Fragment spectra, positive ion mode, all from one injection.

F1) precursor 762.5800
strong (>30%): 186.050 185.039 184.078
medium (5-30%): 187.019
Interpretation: Unknown. Observed at 19.0 min.

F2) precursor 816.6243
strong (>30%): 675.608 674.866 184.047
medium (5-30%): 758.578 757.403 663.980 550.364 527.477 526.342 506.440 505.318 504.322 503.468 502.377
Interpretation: No confident match or formula. Observed at 19.2 min.

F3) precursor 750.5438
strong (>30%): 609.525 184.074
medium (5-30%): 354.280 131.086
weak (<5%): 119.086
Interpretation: Composition C43H77NO7P+; not identified further. Likely class: Glycerophospholipids. Estimated probability 0.99. Observed at 20.0 min.
Peak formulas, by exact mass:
119.086 C9H11+
131.086 C10H11+
184.074 C5H15NO4P+
354.280 C24H36NO+
609.525 C41H69O3+ (C2H8NO4P lost)

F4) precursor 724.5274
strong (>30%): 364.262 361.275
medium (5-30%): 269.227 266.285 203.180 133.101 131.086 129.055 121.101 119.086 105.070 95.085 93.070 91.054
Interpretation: Composition C41H75NO7P+; not identified further. Likely class: Glycerophospholipids. Estimated probability 1.00. Observed at 20.2 min.
Peak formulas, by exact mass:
91.054 C7H7+
93.070 C7H9+
95.085 C7H11+
105.070 C8H9+
119.086 C9H11+
121.101 C9H13+
129.055 C6H9O3+
131.086 C10H11+
133.101 C10H13+
203.180 C15H23+
266.285 C18H36N+
269.227 C20H29+
361.275 C23H37O3+
364.262 C18H39NO4P+

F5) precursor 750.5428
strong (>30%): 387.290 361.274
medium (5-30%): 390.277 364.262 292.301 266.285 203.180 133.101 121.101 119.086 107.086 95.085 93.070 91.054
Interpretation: Composition C43H77NO7P+; not identified further. Likely class: Glycerophospholipids. Estimated probability 1.00. Observed at 20.3 min.
Peak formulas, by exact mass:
91.054 C7H7+
93.070 C7H9+
95.085 C7H11+
107.086 C8H11+
119.086 C9H11+
121.101 C9H13+
133.101 C10H13+
203.180 C15H23+
266.285 C18H36N+
292.301 C20H38N+
361.274 C23H37O3+
364.262 C18H39NO4P+
387.290 C25H39O3+
390.277 C20H41NO4P+

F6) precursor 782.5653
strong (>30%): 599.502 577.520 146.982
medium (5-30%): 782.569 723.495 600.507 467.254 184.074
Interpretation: [M+Na]+ of PC 34:1, C42H82NO8P. Estimated probability 0.97. Observed at 20.3 min.
Peak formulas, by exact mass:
146.982 C2H5NaO4P+
467.254 C23H41NaO6P+
577.520 C37H69O4+
723.495 C39H73NaO8P+ (C3H9N lost)
782.569 precursor

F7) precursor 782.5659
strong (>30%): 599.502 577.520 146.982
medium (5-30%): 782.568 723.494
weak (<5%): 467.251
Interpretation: [M+Na]+ of PC 34:1, C42H82NO8P. Estimated probability 0.95. Observed at 20.4 min.
Peak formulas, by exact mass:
146.982 C2H5NaO4P+
723.494 C39H73NaO8P+ (C3H9N lost)
782.568 precursor

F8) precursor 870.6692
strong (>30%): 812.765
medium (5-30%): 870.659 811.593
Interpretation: No confident match or formula. Observed at 21.5 min.

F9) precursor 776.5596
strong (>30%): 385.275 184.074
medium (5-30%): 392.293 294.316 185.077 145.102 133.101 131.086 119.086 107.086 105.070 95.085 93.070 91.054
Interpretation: Composition C45H79NO7P+; not identified further. Likely class: Glycerophospholipids. Estimated probability 1.00. Observed at 21.6 min.
Peak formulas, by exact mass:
91.054 C7H7+
93.070 C7H9+
95.085 C7H11+
105.070 C8H9+
107.086 C8H11+
119.086 C9H11+
131.086 C10H11+
133.101 C10H13+
145.102 C11H13+
184.074 C5H15NO4P+
294.316 C20H40N+
385.275 C25H37O3+

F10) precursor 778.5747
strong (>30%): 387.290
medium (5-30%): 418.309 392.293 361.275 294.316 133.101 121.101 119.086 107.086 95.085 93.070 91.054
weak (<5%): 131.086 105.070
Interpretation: Composition C45H81NO7P+; not identified further. Likely class: Glycerophospholipids. Estimated probability 1.00. Observed at 21.9 min.
Peak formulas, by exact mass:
91.054 C7H7+
93.070 C7H9+
95.085 C7H11+
105.070 C8H9+
107.086 C8H11+
119.086 C9H11+
121.101 C9H13+
131.086 C10H11+
133.101 C10H13+
294.316 C20H40N+
361.275 C23H37O3+
387.290 C25H39O3+

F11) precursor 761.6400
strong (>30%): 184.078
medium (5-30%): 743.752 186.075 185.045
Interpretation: No annotation. Observed at 22.0 min.

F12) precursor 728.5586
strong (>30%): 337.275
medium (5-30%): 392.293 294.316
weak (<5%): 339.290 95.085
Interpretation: Composition C41H79NO7P+; not identified further. Likely class: Glycerophospholipids. Estimated probability 1.00. Observed at 22.1 min.
Peak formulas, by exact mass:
95.085 C7H11+
294.316 C20H40N+
337.275 C21H37O3+
339.290 C21H39O3+

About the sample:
MS platform: LTQ Velos ETD
Study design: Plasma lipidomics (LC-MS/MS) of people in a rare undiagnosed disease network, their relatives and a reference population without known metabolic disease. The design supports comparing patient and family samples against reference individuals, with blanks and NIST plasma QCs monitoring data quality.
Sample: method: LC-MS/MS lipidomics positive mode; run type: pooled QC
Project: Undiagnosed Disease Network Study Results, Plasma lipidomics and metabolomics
